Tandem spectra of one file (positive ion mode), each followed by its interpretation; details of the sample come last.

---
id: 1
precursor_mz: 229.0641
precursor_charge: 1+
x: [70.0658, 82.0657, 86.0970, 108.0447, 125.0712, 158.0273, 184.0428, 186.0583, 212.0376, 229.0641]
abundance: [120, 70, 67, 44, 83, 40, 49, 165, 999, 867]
annotation: ["C4H8N+", "C5H8N+", null, "C6H6NO+", "C6H9N2O+", "C6H8NO2S+ (C3H5NO lost)", "C8H10NO2S+ (CH3NO lost)", "C8H12NO2S+ (HNCO lost)", "C9H10NO3S+ (NH3 lost)", "C9H13N2O3S+ precursor"]
-> Composition C9H13N2O3S+; not identified further. Class: Carboxylic acids and derivatives. Confidence 0.99. Retention time: 1.7 min.

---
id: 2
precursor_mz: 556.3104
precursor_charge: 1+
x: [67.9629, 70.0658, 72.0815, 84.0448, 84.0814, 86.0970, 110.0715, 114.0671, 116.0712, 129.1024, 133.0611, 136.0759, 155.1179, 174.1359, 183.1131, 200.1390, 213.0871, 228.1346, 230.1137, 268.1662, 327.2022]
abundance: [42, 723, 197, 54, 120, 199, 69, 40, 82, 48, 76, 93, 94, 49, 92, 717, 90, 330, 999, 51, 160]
annotation: [null, "C4H8N+", "C4H10N+", "C4H6NO+", "C5H10N+", "C5H12N+", "C5H8N3+", "C4H8N3O+", "C5H10NO2+", "C6H13N2O+", "C4H9N2O3+", "C8H10NO+", "C8H15N2O+", "C6H16N5O+", "C9H15N2O2+", "C9H18N3O2+", "C9H13N2O4+", "C10H18N3O3+", "C9H16N3O4+", "C13H22N3O3+", null]
-> Likely formula C24H41N7O8 ([M+H]+, ion C24H42N7O8+). Confidence 0.96. Retention time: 2.1 min.
Possible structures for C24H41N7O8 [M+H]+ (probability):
- CCC(C)C(NC(=O)C(N)CC(N)=O)C(=O)NC(C(=O)N1CCCC1C(=O)NC(CC(N)=O)C(=O)O)C(C)C (in silico): 12%
- CC(C)CC(NC(=O)C(N)CC(N)=O)C(=O)NC(C(=O)N1CCCC1C(=O)NC(CC(N)=O)C(=O)O)C(C)C (in silico): 3%
- not listed: 85%

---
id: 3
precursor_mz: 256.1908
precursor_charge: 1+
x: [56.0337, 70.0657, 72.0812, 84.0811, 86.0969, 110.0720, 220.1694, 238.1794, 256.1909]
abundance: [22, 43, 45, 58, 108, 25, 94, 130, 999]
annotation: [null, "C4H8N+", "C4H10N+", "C5H10N+", "C5H12N+", null, "C14H22NO+ (2 H2O lost)", "C14H24NO2+ (H2O lost)", "C14H26NO3+ precursor"]
-> Composition C14H26NO3+; not identified further. Confidence 1.00. Retention time: 2.0 min.

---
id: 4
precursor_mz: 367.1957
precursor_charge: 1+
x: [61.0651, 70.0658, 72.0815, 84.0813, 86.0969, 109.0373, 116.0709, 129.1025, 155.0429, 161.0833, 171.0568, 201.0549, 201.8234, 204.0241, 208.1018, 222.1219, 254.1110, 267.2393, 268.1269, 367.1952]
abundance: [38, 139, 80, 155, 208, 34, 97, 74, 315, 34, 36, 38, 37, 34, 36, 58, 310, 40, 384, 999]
annotation: ["C3H9O+", "C4H8N+", "C4H10N+", "C5H10N+", "C5H12N+", "C3H6N2NaO+", "C5H10NO2+", "C6H13N2O+", "C4H8N2NaO3+", "C8H9N4+", null, "C12H9O3+", null, null, null, "C9H17N3NaO2+", "C9H17N3NaO4+", null, "C10H19N3NaO4+ (C5H9NO lost)", "C15H28N4NaO5+ precursor"]
-> Likely formula C15H28N4O5 ([M+Na]+, ion C15H28N4NaO5+). Confidence 0.94. Retention time: 1.9 min.

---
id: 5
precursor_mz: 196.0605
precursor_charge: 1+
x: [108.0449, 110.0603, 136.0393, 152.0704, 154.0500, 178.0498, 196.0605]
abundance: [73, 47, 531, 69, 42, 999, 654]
annotation: ["C6H6NO+ (C3H4O3 lost)", "C6H8NO+ (C3H2O3 lost)", "C7H6NO2+ (C2H4O2 lost)", "C8H10NO2+ (CO2 lost)", "C7H8NO3+ (C2H2O lost)", "C9H8NO3+ (H2O lost)", "C9H10NO4+ precursor"]
-> Likely formula C9H9NO4 ([M+H]+, ion C9H10NO4+). Confidence 0.96. Retention time: 2.0 min.

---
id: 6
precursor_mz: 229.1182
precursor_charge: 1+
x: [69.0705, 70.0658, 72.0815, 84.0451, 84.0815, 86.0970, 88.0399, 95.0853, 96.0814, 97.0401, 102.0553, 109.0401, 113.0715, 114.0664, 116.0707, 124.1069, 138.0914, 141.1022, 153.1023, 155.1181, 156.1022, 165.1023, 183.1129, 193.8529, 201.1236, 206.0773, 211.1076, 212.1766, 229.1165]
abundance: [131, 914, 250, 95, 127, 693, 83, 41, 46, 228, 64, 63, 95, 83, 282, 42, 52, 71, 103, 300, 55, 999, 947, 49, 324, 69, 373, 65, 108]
annotation: ["C5H9+", "C4H8N+", "C4H10N+", "C4H6NO+", "C5H10N+", "C5H12N+", "C3H6NO2+", "C7H11+", "C6H10N+", "C4H5N2O+", "C4H8NO2+", "C5H5N2O+", "C5H9N2O+", null, "C5H10NO2+", null, "C8H12NO+ (C2H5NO3 lost)", "C7H13N2O+ (C3H4O3 lost)", "C8H13N2O+ (C2H4O3 lost)", "C8H15N2O+ (C2H2O3 lost)", "C8H14NO2+ (C2H3NO2 lost)", "C9H13N2O+ (CH2O2 + H2O lost)", "C9H15N2O2+ (CH2O2 lost)", null, "C9H17N2O3+ (CO lost)", null, "C10H15N2O3+ (H2O lost)", null, "C10H17N2O4+ precursor"]
-> Composition C10H17N2O4+; not identified further. Class: Carboxylic acids and derivatives. Confidence 1.00. Retention time: 2.3 min.

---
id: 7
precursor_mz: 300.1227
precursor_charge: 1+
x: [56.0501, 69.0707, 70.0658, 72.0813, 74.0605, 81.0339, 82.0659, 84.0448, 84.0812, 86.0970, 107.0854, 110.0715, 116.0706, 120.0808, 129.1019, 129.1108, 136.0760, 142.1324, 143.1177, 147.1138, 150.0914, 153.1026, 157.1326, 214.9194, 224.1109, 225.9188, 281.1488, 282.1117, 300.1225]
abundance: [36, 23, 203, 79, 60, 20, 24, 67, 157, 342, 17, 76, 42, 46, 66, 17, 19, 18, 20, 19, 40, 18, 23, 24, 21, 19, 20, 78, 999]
annotation: ["C3H6N+", "C5H9+", "C4H8N+", "C4H10N+", "C3H8NO+", "C5H5O+", "C5H8N+", "C4H6NO+", "C5H10N+", "C5H12N+", "C8H11+", null, "C5H10NO2+", "C8H10N+", null, null, "C8H10NO+", null, null, null, "C9H12NO+", null, null, null, null, null, null, "C17H16NO3+ (H2O lost)", "C17H18NO4+ precursor"]
-> Formula C17H17NO4 ([M+H]+), rings plus double bonds: 10. No structure assigned. Retention time: 2.2 min.

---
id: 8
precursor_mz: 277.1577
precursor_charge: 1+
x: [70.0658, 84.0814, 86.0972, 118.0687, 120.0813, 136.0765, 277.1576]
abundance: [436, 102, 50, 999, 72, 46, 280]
annotation: ["C4H8N+", "C5H10N+", "C5H12N+", "C5H12NS+", "C8H10N+", "C8H10NO+", "C12H25N2O3S+ precursor"]
-> Likely formula C12H24N2O3S ([M+H]+, ion C12H25N2O3S+). Confidence 0.99. Retention time: 2.0 min.

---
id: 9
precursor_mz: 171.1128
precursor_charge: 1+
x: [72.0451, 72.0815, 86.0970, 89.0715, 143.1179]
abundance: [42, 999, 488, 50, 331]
annotation: ["C3H6NO+ (C5H9NO lost)", "C4H10N+ (C4H5NO2 lost)", "C5H12N+ (C3H3NO2 lost)", "C3H9N2O+ (C5H6O lost)", "C7H15N2O+ (CO lost)"]
-> Composition C8H15N2O2+; not identified further. Confidence 1.00. Retention time: 2.0 min.

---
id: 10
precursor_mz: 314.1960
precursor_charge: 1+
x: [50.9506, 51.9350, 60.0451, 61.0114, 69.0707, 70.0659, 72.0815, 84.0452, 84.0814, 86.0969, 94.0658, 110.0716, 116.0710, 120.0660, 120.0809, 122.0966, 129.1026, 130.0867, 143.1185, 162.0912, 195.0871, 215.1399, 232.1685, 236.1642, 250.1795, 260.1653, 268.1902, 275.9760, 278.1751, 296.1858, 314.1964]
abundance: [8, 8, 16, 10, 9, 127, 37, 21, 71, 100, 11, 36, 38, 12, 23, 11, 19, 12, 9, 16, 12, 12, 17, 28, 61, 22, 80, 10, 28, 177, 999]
annotation: [null, null, "C2H6NO+", null, "C5H9+", "C4H8N+", "C4H10N+", "C4H6NO+", "C5H10N+", "C5H12N+", "C6H8N+", null, "C5H10NO2+", "C4H10NO3+", "C8H10N+", "C8H12N+", null, "C6H12NO2+", null, "C10H12NO+", null, null, "C15H22NO+ (CH6O4 lost)", "C14H22NO2+ (C2H6O3 lost)", "C15H24NO2+ (CH2O2 + H2O lost)", "C16H22NO2+ (3 H2O lost)", "C15H26NO3+ (CH2O2 lost)", null, "C16H24NO3+ (2 H2O lost)", "C16H26NO4+ (H2O lost)", "C16H28NO5+ precursor"]
-> Composition C16H28NO5+; not identified further. Confidence 1.00. Retention time: 2.1 min.

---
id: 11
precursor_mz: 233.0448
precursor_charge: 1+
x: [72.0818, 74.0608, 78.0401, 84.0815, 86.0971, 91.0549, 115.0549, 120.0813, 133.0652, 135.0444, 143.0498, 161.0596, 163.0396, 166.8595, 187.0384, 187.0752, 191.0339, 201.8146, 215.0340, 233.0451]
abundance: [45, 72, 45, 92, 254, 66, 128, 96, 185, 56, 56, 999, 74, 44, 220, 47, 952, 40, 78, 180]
annotation: [null, null, null, null, null, null, "C9H7+", null, "C9H9O+ (C3O4 lost)", "C8H7O2+ (C4H2O3 lost)", "C10H7O+ (C2H2O4 lost)", "C10H9O2+ (C2O3 lost)", "C9H7O3+ (C3H2O2 lost)", null, "C11H7O3+ (CH2O2 lost)", null, "C10H7O4+ (C2H2O lost)", null, "C12H7O4+ (H2O lost)", "C12H9O5+ precursor"]
-> C12H9O5+ fits the precursor and fragments; [M+H]+ of C12H8O5. Structure not assigned. Retention time: 2.0 min.

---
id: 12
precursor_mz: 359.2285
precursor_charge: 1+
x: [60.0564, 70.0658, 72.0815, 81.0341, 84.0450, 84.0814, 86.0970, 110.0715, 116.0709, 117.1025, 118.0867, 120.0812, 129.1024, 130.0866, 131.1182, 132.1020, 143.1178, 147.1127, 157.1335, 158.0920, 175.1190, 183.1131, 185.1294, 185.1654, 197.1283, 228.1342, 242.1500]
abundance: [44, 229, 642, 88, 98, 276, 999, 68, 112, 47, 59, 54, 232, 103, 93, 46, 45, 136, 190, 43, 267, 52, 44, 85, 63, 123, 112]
annotation: [null, "C4H8N+", "C4H10N+", "C5H5O+", "C4H6NO+", "C5H10N+", "C5H12N+", "C5H8N3+", "C5H10NO2+", "C5H13N2O+", "C5H12NO2+", "C8H10N+", "C6H13N2O+", "C6H12NO2+", "C6H15N2O+", "C6H14NO2+", "C7H15N2O+", "C6H15N2O2+", "C8H17N2O+", "C6H12N3O2+", "C6H15N4O2+", "C9H15N2O2+", "C9H17N2O2+", "C10H21N2O+", "C10H17N2O2+", "C10H18N3O3+", "C11H20N3O3+"]
-> Likely formula C16H30N4O5 ([M+H]+, ion C16H31N4O5+). Confidence 0.96. Retention time: 2.2 min.

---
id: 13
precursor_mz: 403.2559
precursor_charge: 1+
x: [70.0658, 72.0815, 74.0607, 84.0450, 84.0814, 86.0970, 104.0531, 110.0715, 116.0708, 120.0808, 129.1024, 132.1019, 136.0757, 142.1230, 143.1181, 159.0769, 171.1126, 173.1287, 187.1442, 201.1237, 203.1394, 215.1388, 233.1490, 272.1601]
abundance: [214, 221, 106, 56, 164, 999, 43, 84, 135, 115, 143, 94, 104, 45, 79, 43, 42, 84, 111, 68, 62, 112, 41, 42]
annotation: ["C4H8N+", "C4H10N+", "C3H8NO+", "C4H6NO+", "C5H10N+", "C5H12N+", null, "C5H8N3+", "C5H10NO2+", "C8H10N+", "C6H13N2O+", "C6H14NO2+", "C8H10NO+", "C8H16NO+", "C7H15N2O+", "C6H11N2O3+", "C8H15N2O2+", "C8H17N2O2+", "C9H19N2O2+", "C9H17N2O3+", "C9H19N2O3+", "C10H19N2O3+", "C10H21N2O4+", "C12H22N3O4+"]
-> Likely formula C18H34N4O6 ([M+H]+, ion C18H35N4O6+). Confidence 0.97. Retention time: 2.4 min.

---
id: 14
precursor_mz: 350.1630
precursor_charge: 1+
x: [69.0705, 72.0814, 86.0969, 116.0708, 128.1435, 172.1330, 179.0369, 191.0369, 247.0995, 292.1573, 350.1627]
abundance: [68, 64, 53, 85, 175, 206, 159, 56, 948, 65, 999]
annotation: ["C5H9+", "C4H10N+", "C5H12N+", "C5H10NO2+", "C8H18N+", "C9H18NO2+", "C9H8ClN2+", "C10H8ClN2+", "C14H16ClN2+", "C16H23ClN3+ (C2H2O2 lost)", "C18H25ClN3O2+ precursor"]
-> Likely formula C18H24ClN3O2 ([M+H]+, ion C18H25ClN3O2+). Confidence 0.99. Retention time: 2.2 min.
Possible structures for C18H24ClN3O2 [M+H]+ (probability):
- CCN(CCCC(C)Nc1ccnc2cc(Cl)ccc12)CC(=O)O (in silico): 19%
- not listed: 81%

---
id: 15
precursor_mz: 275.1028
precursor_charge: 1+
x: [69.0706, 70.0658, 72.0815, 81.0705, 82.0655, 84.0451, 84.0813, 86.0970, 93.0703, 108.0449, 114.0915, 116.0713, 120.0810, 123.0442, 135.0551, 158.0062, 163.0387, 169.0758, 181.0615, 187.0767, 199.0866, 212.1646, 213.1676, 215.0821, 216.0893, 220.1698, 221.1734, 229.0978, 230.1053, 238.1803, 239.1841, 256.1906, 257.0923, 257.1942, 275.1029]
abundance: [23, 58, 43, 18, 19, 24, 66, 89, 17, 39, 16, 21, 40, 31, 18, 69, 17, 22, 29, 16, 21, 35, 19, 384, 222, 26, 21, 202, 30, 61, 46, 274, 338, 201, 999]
annotation: ["C5H9+", "C4H8N+", "C4H10N+", "C6H9+", "C5H8N+", "C4H6NO+", "C5H10N+", null, "C7H9+", "C6H6NO+", null, "C5H10NO2+", "C8H10N+", "C7H7O2+", "C7H7N2O+", null, "C9H7O3+", "C11H9N2+", "C8H9N2O3+ (C6H6O lost)", "C12H11O2+ (C2H4N2O2 lost)", "C12H11N2O+ (C2H4O3 lost)", null, null, "C12H11N2O2+ (C2H4O2 lost)", "C12H12N2O2+•", null, null, "C13H13N2O2+ (CH2O2 lost)", null, null, null, null, "C14H13N2O3+ (H2O lost)", null, "C14H15N2O4+ precursor"]
-> Composition C14H15N2O4+; not identified further. Confidence 0.95. Retention time: 2.4 min.

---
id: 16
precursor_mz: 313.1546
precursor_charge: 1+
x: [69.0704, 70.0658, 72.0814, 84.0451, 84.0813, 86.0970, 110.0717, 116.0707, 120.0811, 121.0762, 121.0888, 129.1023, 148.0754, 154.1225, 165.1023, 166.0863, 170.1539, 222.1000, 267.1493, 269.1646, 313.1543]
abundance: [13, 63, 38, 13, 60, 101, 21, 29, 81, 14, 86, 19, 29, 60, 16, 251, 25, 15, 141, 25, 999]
annotation: ["C5H9+", "C4H8N+", "C4H10N+", "C4H6NO+", "C5H10N+", "C5H12N+", null, "C5H10NO2+", "C8H10N+", "C7H9N2+", "C8H11N+•", "C6H13N2O+", "C9H10NO+", "C9H16NO+", "C9H13N2O+", "C9H12NO2+", null, null, "C17H19N2O+ (CH2O2 lost)", "C17H21N2O+ (CO2 lost)", "C18H21N2O3+ precursor"]
-> Likely formula C18H20N2O3 ([M+H]+, ion C18H21N2O3+). Class: Carboxylic acids and derivatives. Confidence 0.96. Retention time: 2.4 min.
Possible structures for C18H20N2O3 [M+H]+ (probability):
- Phe-Phe, NC(Cc1ccccc1)C(=O)NC(Cc1ccccc1)C(=O)O: 19%
- not listed: 81%

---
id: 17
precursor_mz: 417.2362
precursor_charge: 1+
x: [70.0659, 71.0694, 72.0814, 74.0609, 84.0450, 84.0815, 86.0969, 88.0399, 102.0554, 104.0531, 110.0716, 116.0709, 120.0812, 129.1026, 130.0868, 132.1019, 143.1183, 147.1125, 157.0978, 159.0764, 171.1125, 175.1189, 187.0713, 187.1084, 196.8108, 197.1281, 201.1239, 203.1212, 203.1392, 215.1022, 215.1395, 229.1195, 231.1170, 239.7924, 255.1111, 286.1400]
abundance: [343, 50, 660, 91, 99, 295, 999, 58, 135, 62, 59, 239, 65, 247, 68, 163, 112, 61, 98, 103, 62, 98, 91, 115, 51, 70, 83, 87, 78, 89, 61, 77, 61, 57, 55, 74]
annotation: ["C4H8N+", null, "C4H10N+", "C3H8NO+", "C4H6NO+", "C5H10N+", "C5H12N+", "C3H6NO2+", "C4H8NO2+", null, "C5H8N3+", "C5H10NO2+", "C8H10N+", "C6H13N2O+", "C6H12NO2+", "C6H14NO2+", "C7H15N2O+", "C6H15N2O2+", "C7H13N2O2+", "C6H11N2O3+", "C8H15N2O2+", "C6H15N4O2+", "C7H11N2O4+", "C8H15N2O3+", null, "C10H17N2O2+", "C9H17N2O3+", null, "C9H19N2O3+", "C9H15N2O4+", "C10H19N2O3+", "C10H17N2O4+", null, null, null, "C12H20N3O5+"]
-> Likely formula C18H32N4O7 ([M+H]+, ion C18H33N4O7+). Confidence 0.96. Retention time: 2.0 min.

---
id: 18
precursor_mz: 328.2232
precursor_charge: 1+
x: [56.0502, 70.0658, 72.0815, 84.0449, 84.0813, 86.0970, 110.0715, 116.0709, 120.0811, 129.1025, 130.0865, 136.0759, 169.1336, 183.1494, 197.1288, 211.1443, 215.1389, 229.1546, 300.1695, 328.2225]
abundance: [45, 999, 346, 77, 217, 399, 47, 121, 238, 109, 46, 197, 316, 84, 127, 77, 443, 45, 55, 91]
annotation: ["C3H6N+", "C4H8N+", "C4H10N+", "C4H6NO+", "C5H10N+", "C5H12N+", "C5H8N3+", "C5H10NO2+", "C8H10N+", "C6H13N2O+", "C6H12NO2+", "C8H10NO+", "C9H17N2O+", "C10H19N2O+", "C10H17N2O2+", "C11H19N2O2+", "C10H19N2O3+", "C11H21N2O3+ (C5H9NO lost)", null, "C16H30N3O4+ precursor"]
-> Likely formula C16H29N3O4 ([M+H]+, ion C16H30N3O4+). Confidence 0.98. Retention time: 2.3 min.

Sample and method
Organism: Homo sapiens
Instrument: Q Exactive
Method: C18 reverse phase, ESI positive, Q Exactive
Time: visit T2
Treatment: anti-inflammatory diet
Clinical group: rheumatoid arthritis
Extract: methanol-water (1:1)
Material: feces
Study: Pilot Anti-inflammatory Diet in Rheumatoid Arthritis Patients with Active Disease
Tags: rheumatoid arthritis, diet
Accession: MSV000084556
